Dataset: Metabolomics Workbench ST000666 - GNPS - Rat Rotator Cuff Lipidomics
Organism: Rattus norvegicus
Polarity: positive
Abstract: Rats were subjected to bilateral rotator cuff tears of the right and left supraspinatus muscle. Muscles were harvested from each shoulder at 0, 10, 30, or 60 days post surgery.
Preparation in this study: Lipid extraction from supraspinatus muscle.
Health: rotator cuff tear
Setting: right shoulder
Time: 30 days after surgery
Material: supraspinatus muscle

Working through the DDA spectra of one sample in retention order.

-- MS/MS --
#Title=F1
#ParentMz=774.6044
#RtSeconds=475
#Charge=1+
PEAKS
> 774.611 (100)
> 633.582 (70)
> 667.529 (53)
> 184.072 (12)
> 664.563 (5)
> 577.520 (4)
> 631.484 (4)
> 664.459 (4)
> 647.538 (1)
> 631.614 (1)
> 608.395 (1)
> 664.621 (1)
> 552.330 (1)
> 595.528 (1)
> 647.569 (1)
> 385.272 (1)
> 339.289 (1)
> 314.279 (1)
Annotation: Formula only (level 4): ion C43H85NO8P+; adduct uncertain.
Peak formulas, by exact mass: 667.529: C36H76O8P+ (C7H9N lost) | 664.563: C37H79NO6P+ (C6H6O2 lost) | 633.582: C41H77O4+ (C2H8NO4P lost) | 577.520: C37H69O4+ (C6H16NO4P lost) | 184.072: C5H15NO4P+

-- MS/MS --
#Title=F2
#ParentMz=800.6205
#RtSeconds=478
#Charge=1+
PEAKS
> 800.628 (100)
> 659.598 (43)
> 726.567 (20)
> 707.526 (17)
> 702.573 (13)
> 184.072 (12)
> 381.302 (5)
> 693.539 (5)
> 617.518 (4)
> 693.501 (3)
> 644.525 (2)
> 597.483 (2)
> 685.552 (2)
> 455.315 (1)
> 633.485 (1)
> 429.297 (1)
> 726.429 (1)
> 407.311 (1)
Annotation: Precursor ion composition C45H87NO8P+; no structure assigned.
Peak formulas, by exact mass: 702.573: C44H79O4P+• | 659.598: C43H79O4+ (C2H8NO4P lost) | 597.483: C32H70O7P+ | 381.302: C23H41O4+ | 184.072: C9H12O4+•

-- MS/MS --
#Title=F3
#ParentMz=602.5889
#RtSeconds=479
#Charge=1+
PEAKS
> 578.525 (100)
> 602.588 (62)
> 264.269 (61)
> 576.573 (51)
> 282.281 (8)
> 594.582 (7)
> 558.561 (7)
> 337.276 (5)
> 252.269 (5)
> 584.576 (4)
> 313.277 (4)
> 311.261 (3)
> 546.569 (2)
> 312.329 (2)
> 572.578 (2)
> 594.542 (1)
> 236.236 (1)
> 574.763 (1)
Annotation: Head-group and chain ions give ceramide: Cer 18:1;O2/22:1, C40H77NO3, [M+H-H2O]+.
Peak formulas, by exact mass: 602.588: C40H76NO2+ precursor | 584.576: C40H74NO+ (H2O lost) | 576.573: C38H74NO2+ (C2H2 lost) | 558.561: C38H72NO+ (C2H4O lost) | 282.281: C18H36NO+ | 264.269: C18H34N+ | 252.269: C17H34N+

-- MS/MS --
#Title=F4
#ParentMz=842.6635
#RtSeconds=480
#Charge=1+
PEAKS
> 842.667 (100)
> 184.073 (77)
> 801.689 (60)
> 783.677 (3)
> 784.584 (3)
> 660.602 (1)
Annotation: Fragments are those of a phosphatidylcholine. Mass fits PC 40:2, C48H92NO8P, as [M+H]+.
Peak formulas, by exact mass: 842.667: C48H93NO8P+ precursor | 784.584: C44H83NO8P+ (C4H10 lost) | 184.073: C5H15NO4P+

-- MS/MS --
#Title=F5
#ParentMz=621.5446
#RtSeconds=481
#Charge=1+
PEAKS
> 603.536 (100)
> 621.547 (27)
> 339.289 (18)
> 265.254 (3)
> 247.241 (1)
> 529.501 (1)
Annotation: The ion is C39H73O5+. Likely class: Glycerolipids. Confidence 1.00.
Peak formulas, by exact mass: 621.547: C39H73O5+ precursor | 603.536: C39H71O4+ (H2O lost) | 339.289: C21H39O3+

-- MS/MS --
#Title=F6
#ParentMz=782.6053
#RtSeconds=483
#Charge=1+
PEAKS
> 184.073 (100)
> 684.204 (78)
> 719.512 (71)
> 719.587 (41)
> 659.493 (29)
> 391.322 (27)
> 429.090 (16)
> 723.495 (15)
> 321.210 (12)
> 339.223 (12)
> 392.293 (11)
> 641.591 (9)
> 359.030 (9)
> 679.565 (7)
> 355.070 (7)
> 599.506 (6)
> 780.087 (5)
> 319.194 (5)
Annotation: Level 4: C45H85NO7P+.
Peak formulas, by exact mass: 641.591: C43H77O3+ (C2H8NO4P lost) | 599.506: C39H67O4+ (C6H18NO3P lost) | 391.322: C25H43O3+ | 321.210: C22H27NO+• | 184.073: C5H15NO4P+

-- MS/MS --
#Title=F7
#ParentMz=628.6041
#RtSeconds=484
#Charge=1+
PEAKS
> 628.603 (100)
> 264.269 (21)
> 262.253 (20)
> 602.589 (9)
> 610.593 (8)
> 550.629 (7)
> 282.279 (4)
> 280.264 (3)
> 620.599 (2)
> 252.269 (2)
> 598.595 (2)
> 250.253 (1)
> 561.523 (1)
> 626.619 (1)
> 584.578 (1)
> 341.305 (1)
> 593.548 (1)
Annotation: The ion is C42H78NO2+. Confidence 0.99.
Peak formulas, by exact mass: 628.603: C42H78NO2+ precursor | 610.593: C42H76NO+ (H2O lost) | 602.589: C40H76NO2+ (C2H2 lost) | 598.595: C41H76NO+ (CH2O lost) | 282.279: C18H36NO+ | 280.264: C18H34NO+ | 264.269: C18H34N+ | 262.253: C18H32N+ | 252.269: C17H34N+ | 250.253: C17H32N+

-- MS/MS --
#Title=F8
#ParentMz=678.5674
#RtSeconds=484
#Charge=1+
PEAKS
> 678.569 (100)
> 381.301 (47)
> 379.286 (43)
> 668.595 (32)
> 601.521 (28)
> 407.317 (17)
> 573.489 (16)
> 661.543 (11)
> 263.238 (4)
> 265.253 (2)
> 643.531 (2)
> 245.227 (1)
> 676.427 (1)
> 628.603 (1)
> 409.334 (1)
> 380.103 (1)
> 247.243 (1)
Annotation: Tentative composition C41H76NO6+.
Peak formulas, by exact mass: 678.569: C41H76NO6+ precursor | 661.543: C41H73O6+ (NH3 lost) | 601.521: C39H69O4+ (C2H7NO2 lost) | 573.489: C37H65O4+ (C4H11NO2 lost) | 407.317: C25H43O4+ | 381.301: C23H41O4+ | 379.286: C23H39O4+ | 265.253: C18H33O+ | 263.238: C18H31O+

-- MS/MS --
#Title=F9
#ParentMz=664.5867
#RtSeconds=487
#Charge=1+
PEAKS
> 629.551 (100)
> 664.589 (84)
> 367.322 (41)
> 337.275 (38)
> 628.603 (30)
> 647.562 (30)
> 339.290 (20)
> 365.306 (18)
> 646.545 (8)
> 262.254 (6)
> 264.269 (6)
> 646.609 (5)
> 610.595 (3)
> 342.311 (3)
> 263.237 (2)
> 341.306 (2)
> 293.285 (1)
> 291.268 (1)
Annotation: [M+NH4]+ of DG 38:3, C41H74O5 (rule-based lipid annotation).
Peak formulas, by exact mass: 664.589: C41H78NO5+ precursor | 647.562: C41H75O5+ (NH3 lost) | 629.551: C41H73O4+ (H2O + NH3 lost) | 367.322: C23H43O3+ | 365.306: C23H41O3+ | 339.290: C21H39O3+ | 337.275: C21H37O3+ | 264.269: C18H34N+ | 262.254: C18H32N+

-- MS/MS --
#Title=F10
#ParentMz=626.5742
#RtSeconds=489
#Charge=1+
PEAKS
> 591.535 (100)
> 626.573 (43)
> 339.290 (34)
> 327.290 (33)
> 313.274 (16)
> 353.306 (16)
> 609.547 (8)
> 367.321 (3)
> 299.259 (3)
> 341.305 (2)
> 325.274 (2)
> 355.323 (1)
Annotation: DG 35:1, C38H72O5, [M+NH4]+; diacylglycerol by its class-specific fragments.
Peak formulas, by exact mass: 626.573: C38H76NO5+ precursor | 609.547: C38H73O5+ (NH3 lost) | 591.535: C38H71O4+ (H2O + NH3 lost) | 353.306: C22H41O3+ | 339.290: C21H39O3+ | 327.290: C20H39O3+ | 313.274: C19H37O3+

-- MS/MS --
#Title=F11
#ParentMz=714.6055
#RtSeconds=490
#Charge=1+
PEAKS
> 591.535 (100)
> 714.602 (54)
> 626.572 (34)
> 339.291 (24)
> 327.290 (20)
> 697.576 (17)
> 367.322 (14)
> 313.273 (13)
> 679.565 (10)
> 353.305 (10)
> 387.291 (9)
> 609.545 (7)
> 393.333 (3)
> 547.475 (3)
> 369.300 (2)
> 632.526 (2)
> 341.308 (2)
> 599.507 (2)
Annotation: The ion is C45H80NO5+. Likely class: Glycerolipids. Confidence 1.00.
Peak formulas, by exact mass: 714.602: C45H80NO5+ precursor | 697.576: C45H77O5+ (NH3 lost) | 679.565: C45H75O4+ (H2O + NH3 lost) | 626.572: C38H76NO5+ (C7H4 lost) | 609.545: C38H73O5+ (C7H7N lost) | 591.535: C38H71O4+ (C7H9NO lost) | 387.291: C25H39O3+ | 367.322: C23H43O3+ | 353.305: C22H41O3+ | 339.291: C21H39O3+ | 327.290: C20H39O3+ | 313.273: C19H37O3+

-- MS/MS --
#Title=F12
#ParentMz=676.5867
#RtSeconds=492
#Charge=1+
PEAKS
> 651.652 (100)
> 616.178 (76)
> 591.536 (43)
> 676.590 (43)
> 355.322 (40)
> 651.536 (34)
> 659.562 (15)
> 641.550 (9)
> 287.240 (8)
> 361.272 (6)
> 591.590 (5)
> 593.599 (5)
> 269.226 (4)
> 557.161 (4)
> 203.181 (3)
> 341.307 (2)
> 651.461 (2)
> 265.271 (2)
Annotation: Level 3: DG 19:0_20:4 | C42H74O5 | [M+NH4]+.
Peak formulas, by exact mass: 676.590: C42H78NO5+ precursor | 659.562: C42H75O5+ (NH3 lost) | 641.550: C42H73O4+ (H2O + NH3 lost) | 591.536: C38H71O4+ (C4H7NO lost) | 361.272: C23H37O3+ | 355.322: C22H43O3+ | 269.226: C20H29+

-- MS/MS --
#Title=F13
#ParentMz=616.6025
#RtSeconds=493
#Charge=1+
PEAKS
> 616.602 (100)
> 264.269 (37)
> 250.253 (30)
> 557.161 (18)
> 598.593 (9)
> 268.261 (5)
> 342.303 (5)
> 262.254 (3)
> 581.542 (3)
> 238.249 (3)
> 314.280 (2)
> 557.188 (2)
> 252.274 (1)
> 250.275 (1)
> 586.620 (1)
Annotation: The ion is best explained as C41H78NO2+.
Peak formulas, by exact mass: 616.602: C41H78NO2+ precursor | 598.593: C41H76NO+ (H2O lost) | 264.269: C18H34N+ | 262.254: C18H32N+ | 250.253: C17H32N+

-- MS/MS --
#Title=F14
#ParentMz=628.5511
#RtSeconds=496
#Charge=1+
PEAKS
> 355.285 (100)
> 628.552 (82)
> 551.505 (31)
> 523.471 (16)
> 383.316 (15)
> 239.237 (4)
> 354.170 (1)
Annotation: The ion is C37H74NO6+. Likely class: Glycerolipids. Confidence 1.00.
Peak formulas, by exact mass: 628.552: C37H74NO6+ precursor | 551.505: C35H67O4+ (C2H7NO2 lost) | 523.471: C33H63O4+ (C4H11NO2 lost) | 383.316: C23H43O4+ | 355.285: C21H39O4+

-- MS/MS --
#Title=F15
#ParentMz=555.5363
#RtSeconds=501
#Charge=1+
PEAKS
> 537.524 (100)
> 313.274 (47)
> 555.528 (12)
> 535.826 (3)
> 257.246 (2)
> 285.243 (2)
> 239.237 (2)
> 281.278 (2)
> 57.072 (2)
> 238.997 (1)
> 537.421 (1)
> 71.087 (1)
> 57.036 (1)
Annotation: The ion is C35H71O4+. Likely class: Glycerolipids. Confidence 1.00.
Peak formulas, by exact mass: 537.524: C35H69O3+ (H2O lost) | 313.274: C19H37O3+

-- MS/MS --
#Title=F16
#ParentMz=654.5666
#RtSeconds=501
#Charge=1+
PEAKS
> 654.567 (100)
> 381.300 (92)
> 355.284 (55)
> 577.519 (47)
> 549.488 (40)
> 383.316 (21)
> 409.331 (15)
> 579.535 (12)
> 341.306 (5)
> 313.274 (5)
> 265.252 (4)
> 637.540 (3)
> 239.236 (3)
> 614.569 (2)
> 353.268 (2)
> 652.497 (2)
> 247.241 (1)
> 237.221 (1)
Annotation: The ion is C39H76NO6+. Likely class: Glycerolipids. Confidence 0.99.
Peak formulas, by exact mass: 654.567: C39H76NO6+ precursor | 579.535: C37H71O4+ (C2H5NO2 lost) | 577.519: C37H69O4+ (C2H7NO2 lost) | 549.488: C35H65O4+ (C4H11NO2 lost) | 409.331: C25H45O4+ | 383.316: C23H43O4+ | 381.300: C23H41O4+ | 355.284: C21H39O4+ | 341.306: C21H41O3+ | 313.274: C19H37O3+ | 265.252: C18H33O+

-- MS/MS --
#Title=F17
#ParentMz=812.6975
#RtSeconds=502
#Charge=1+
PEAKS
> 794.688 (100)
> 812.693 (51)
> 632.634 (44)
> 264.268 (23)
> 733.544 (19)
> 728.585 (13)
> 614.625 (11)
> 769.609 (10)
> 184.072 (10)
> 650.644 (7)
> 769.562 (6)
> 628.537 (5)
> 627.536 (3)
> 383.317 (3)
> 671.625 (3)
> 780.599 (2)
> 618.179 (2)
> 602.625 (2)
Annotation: Likely formula C48H93NO8 ([M+H]+, ion C48H94NO8+). Likely class: Sphingolipids. Confidence 0.97.
Peak formulas, by exact mass: 812.693: C48H94NO8+ precursor | 794.688: C48H92NO7+ (H2O lost) | 650.644: C42H84NO3+ (C6H10O5 lost) | 632.634: C42H82NO2+ (C6H12O6 lost) | 614.625: C42H80NO+ (C6H14O7 lost) | 264.268: C18H34N+

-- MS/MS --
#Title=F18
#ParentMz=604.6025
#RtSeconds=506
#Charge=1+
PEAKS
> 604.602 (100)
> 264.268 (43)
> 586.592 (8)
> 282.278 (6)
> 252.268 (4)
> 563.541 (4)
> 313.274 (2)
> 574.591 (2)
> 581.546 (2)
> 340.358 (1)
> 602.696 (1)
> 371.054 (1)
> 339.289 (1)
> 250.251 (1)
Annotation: The ion is C40H78NO2+. Likely class: Sphingolipids. Confidence 0.99.
Peak formulas, by exact mass: 604.602: C40H78NO2+ precursor | 586.592: C40H76NO+ (H2O lost) | 574.591: C39H76NO+ (CH2O lost) | 282.278: C18H36NO+ | 264.268: C18H34N+ | 252.268: C17H34N+

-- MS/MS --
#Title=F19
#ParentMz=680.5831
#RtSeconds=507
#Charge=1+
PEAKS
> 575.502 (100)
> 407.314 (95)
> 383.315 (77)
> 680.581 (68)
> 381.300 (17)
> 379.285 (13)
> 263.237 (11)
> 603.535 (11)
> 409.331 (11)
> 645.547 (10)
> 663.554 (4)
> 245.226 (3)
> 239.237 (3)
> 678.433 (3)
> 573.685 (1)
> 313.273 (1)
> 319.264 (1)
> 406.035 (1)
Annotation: Likely formula C41H74O6 ([M+NH4]+, ion C41H78NO6+). Likely class: Glycerolipids. Confidence 1.00.
Peak formulas, by exact mass: 680.581: C41H78NO6+ precursor | 663.554: C41H75O6+ (NH3 lost) | 645.547: C41H73O5+ (H2O + NH3 lost) | 603.535: C39H71O4+ (C2H7NO2 lost) | 575.502: C37H67O4+ (C4H11NO2 lost) | 409.331: C25H45O4+ | 407.314: C25H43O4+ | 383.315: C23H43O4+ | 381.300: C23H41O4+ | 379.285: C23H39O4+ | 263.237: C18H31O+

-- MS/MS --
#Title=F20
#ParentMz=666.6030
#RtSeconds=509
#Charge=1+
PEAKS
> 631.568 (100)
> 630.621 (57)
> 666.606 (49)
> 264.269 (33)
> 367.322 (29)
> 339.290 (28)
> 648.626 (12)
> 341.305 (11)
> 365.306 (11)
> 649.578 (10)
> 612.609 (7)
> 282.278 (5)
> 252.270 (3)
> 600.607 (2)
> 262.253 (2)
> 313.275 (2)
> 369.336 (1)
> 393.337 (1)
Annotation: The ion is C41H80NO5+. Likely class: Glycerolipids. Confidence 0.99.
Peak formulas, by exact mass: 666.606: C41H80NO5+ precursor | 649.578: C41H77O5+ (NH3 lost) | 631.568: C41H75O4+ (H2O + NH3 lost) | 367.322: C23H43O3+ | 365.306: C23H41O3+ | 341.305: C21H41O3+ | 339.290: C21H39O3+ | 282.278: C18H36NO+ | 264.269: C18H34N+
